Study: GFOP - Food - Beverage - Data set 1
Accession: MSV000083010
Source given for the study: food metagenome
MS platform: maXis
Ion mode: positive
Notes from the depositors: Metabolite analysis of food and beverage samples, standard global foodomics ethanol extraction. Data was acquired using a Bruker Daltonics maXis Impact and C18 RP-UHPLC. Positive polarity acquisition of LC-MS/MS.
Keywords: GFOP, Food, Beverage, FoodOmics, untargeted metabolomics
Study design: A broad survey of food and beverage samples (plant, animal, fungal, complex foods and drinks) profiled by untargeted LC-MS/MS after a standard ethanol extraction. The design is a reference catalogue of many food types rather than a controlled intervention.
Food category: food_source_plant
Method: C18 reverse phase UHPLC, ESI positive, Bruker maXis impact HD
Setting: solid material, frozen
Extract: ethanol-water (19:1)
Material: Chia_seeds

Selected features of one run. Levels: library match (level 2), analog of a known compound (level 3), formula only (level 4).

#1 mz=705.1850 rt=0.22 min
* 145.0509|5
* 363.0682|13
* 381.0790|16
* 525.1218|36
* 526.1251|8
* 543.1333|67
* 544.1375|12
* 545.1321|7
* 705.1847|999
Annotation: Main product ions: 543.1333 C21H28NaO15+, 525.1218 C21H26NaO14+, 381.0790 C24H13O5+, 145.0509 C6H9O4+. Ion C27H38NaO20+, likely [M+Na]+ of C27H38O20; structure open.

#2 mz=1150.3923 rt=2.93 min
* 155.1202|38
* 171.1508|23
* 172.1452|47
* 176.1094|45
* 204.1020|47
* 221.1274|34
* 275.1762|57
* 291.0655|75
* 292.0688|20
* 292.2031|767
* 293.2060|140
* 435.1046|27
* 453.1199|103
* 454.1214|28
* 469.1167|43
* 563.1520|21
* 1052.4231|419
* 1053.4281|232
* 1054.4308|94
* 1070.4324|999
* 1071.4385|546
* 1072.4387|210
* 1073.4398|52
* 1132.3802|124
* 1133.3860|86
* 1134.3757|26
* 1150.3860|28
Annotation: Not annotated.

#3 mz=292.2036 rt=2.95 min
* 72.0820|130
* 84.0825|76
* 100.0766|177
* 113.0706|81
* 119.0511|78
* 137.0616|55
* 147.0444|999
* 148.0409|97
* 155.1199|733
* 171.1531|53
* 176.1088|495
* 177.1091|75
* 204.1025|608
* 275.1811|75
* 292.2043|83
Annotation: Fragments: 155.1199 C8H15N2O+, 147.0444 C9H7O2+. Ion formula C16H26N3O2+; adduct and structure open.

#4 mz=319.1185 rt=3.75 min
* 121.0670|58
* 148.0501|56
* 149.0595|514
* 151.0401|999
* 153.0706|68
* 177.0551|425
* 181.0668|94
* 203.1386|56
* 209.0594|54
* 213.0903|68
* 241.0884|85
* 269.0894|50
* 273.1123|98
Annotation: Ion C17H19O6+, likely [M+H]+ of C17H18O6; structure open.
Structure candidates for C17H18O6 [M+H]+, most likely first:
COc1cc(C(=O)C(CO)c2ccc(O)c(OC)c2)ccc1O 0.41
Erone, COc1cc(C(=O)C(CO)Oc2ccccc2OC)ccc1O 0.18
COc1ccc(C(=O)C(O)Cc2ccc(O)c(OC)c2)c(O)c1 0.07
COc1ccc(O)c(C(=O)C(CO)c2ccc(OC)c(O)c2)c1 0.04
none of these 0.30

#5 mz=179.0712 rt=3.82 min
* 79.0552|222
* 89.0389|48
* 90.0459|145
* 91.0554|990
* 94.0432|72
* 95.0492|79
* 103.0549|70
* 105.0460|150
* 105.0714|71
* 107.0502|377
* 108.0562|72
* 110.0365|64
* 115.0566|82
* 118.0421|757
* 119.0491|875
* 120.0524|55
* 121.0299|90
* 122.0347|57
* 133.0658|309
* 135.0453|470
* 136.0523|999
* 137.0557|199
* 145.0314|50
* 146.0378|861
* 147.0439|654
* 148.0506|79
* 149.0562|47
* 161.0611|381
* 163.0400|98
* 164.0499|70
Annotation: Ion C10H11O3+, likely [M+H]+ of C10H10O3; structure open.
Structure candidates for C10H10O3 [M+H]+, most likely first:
Coniferyl aldehyde, COc1cc(C=CC=O)ccc1O 0.15
3-(3-hydroxy-4-methoxyphenyl)prop-2-enal, COc1ccc(C=CC=O)cc1O 0.14
3-(2-hydroxy-3-methoxyphenyl)prop-2-enal, COc1cccc(C=CC=O)c1O 0.05
3-(3-hydroxy-2-methoxyphenyl)prop-2-enal, COc1c(O)cccc1C=CC=O 0.04
none of these 0.62

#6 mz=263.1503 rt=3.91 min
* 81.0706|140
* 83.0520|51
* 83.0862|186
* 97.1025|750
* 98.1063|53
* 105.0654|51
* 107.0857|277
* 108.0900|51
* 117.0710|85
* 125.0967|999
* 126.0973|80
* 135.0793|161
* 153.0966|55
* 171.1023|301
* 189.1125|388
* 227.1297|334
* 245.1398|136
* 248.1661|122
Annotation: Neutral losses: H4O2 (two waters) to 227.1297, C3H6O2 (methyl acetate or propionic acid) to 189.1125. [M+H]+ of C12H22O6. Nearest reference: MG 9:1;O2; the fit is partial. Only the carbons, unsaturation and extra oxygens of the chain are known. Compound class: monoacylglycerol.

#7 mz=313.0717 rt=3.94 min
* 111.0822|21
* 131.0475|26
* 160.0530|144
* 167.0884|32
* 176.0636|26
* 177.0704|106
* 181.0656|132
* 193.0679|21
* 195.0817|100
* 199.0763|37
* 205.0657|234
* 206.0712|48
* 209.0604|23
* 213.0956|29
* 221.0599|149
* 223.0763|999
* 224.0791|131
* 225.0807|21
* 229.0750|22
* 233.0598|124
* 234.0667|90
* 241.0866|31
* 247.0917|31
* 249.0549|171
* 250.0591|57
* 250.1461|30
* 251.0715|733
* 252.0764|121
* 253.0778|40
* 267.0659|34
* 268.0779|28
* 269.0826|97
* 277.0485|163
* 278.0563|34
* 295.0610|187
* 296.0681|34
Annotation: Main product ions: 251.0715 C16H11O3+, 223.0763 C15H11O2+. Ion C17H13O6+, likely [M+H]+ of C17H12O6; structure open. Class: Naphthalenes.

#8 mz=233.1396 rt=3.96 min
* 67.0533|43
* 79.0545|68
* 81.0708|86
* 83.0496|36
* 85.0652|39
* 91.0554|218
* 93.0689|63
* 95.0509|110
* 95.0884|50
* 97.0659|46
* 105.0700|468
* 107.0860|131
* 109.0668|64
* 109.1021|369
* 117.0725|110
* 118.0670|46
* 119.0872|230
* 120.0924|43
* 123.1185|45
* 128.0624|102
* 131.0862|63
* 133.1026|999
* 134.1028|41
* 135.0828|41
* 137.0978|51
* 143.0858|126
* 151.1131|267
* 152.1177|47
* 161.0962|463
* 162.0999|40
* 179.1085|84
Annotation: Fragments: 161.0962 C11H13O+, 133.1026 C10H13+, 109.1021 C8H13+, 105.0700 C8H9+. Ion C11H21O5+, likely [M+H]+ of C11H20O5; structure open.
Structure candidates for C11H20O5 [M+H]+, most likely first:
3-hydroxyundecanedioic acid, O=C(O)CCCCCCCC(O)CC(=O)O 0.45
none of these 0.55

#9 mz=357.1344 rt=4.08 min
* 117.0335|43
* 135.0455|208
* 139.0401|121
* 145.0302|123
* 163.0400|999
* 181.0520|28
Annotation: Ion formula C20H21O6+; adduct and structure open.

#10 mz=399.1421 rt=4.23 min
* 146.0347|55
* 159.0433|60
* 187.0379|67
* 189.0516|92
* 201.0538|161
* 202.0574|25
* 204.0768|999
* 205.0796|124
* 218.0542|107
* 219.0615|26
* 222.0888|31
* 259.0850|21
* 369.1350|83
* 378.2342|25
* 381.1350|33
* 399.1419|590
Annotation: Peaks explained: 369.1350 C19H22NaO6+, 201.0538 C10H10NaO3+. Ion C20H24NaO7+, likely [M+Na]+ of C20H24O7; structure open.
Structure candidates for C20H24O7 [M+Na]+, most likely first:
COc1cc(C(=O)C(CO)Oc2ccc(CCCO)cc2OC)ccc1O (in silico) 0.21
none of these 0.79

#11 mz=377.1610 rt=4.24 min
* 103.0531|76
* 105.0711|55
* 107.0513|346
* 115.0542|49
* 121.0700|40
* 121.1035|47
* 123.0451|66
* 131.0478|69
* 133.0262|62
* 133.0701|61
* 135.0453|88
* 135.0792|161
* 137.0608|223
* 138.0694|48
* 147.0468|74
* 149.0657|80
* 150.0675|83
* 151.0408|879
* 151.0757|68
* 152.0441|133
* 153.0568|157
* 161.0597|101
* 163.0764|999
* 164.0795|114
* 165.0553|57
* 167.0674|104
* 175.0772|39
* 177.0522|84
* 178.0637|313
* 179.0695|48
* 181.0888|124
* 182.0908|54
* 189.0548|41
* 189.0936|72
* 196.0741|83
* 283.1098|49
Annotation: Ion C20H25O7+, likely [M+H]+ of C20H24O7; structure open. This ion alone may not settle the call.

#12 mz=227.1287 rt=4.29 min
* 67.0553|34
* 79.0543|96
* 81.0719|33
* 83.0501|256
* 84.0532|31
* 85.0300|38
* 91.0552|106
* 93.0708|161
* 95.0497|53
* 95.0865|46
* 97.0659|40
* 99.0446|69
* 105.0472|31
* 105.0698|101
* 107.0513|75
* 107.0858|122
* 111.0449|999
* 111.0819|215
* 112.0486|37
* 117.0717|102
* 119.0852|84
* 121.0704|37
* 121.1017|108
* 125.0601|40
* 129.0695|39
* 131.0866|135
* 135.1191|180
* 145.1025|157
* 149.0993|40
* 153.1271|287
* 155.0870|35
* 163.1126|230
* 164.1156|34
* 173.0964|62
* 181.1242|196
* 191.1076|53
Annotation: Main product ions: 111.0449 C6H7O2+, 83.0501 C5H7O+. Ion C12H19O4+, likely [M+H]+ of C12H18O4; structure open.

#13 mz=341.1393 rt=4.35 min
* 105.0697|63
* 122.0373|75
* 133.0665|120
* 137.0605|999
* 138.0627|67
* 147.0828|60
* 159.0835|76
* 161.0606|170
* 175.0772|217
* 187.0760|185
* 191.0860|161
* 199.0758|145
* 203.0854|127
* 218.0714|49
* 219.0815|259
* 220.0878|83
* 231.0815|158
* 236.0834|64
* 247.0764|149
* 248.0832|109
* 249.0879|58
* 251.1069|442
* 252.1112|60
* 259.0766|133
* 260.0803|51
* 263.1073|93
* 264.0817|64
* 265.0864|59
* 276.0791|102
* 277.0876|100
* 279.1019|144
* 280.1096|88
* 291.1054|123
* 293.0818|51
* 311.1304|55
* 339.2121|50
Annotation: Fragments: 251.1069 C17H15O2+, 219.0815 C16H11O+, 137.0605 C8H9O2+. Ion formula C20H21O5+; adduct and structure open.

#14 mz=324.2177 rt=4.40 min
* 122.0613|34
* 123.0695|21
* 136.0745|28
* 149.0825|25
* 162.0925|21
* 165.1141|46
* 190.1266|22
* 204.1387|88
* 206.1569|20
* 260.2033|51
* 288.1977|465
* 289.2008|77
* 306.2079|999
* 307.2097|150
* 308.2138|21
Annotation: Assigned ions: 306.2079 C18H28NO3+, 288.1977 C18H26NO2+, 260.2033 C17H26NO+, 204.1387 C13H18NO+, 165.1141 C7H17O4+. Ion C18H30NO4+, likely [M+H]+ of C18H29NO4; structure open.

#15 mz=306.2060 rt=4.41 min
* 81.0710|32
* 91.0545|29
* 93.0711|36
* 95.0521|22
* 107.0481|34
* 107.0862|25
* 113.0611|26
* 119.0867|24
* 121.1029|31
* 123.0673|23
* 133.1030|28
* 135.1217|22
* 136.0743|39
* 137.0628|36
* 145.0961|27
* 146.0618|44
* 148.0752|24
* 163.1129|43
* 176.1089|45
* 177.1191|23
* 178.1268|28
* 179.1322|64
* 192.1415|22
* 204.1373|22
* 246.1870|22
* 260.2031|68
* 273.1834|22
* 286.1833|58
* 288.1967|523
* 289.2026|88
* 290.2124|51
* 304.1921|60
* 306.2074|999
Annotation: Peaks explained: 288.1967 C18H26NO2+, 260.2031 C17H26NO+. Tentative composition C18H28NO3+. Co-elutes with 14, which gives this ion as a fragment: possibly formed in the source.

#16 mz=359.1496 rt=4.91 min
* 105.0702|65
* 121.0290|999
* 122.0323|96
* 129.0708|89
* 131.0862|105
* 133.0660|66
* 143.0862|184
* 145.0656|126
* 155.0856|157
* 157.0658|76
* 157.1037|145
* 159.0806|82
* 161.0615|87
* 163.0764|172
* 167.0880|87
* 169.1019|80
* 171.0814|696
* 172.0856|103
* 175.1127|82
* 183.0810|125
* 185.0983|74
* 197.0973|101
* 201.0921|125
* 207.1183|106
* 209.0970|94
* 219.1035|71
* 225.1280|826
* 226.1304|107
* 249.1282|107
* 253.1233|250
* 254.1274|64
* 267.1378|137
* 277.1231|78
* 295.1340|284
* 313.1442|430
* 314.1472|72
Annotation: Fragments: 225.1280 C16H17O+, 121.0290 C7H5O2+. Ion C20H23O6+, likely [M+H]+ of C20H22O6; structure open.

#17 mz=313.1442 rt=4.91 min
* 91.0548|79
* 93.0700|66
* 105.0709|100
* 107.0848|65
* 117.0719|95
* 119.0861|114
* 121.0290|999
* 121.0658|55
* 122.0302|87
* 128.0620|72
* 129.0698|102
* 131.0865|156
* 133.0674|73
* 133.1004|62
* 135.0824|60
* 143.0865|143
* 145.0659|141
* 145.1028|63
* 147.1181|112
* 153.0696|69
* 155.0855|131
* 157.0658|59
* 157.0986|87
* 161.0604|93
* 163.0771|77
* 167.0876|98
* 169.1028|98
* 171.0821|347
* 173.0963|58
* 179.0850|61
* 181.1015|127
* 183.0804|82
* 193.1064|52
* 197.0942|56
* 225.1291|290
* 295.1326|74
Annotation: Peaks explained: 225.1291 C16H17O+, 171.0821 C12H11O+, 121.0290 C7H5O2+. Ion formula C19H21O4+; adduct and structure open.
Structure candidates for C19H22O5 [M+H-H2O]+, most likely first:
CC1=CC(=O)CC2C1(O)CCC(C)C21CC(c2ccoc2)OC1=O 0.16
none of these 0.84

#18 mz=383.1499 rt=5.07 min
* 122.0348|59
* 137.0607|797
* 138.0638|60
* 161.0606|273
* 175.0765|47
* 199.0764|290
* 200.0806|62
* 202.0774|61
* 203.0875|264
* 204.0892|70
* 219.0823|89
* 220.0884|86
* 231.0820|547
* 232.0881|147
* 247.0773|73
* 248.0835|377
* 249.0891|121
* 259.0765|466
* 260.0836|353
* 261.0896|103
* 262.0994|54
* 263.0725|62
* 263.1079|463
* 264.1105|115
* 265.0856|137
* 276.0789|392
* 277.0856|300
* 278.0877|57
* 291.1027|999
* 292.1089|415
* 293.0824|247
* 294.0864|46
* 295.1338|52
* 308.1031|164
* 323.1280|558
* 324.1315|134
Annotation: Assigned ions: 323.1280 C20H19O4+, 291.1027 C19H15O3+, 231.0820 C17H11O+, 137.0607 C8H9O2+. Ion formula C22H23O6+; adduct and structure open.
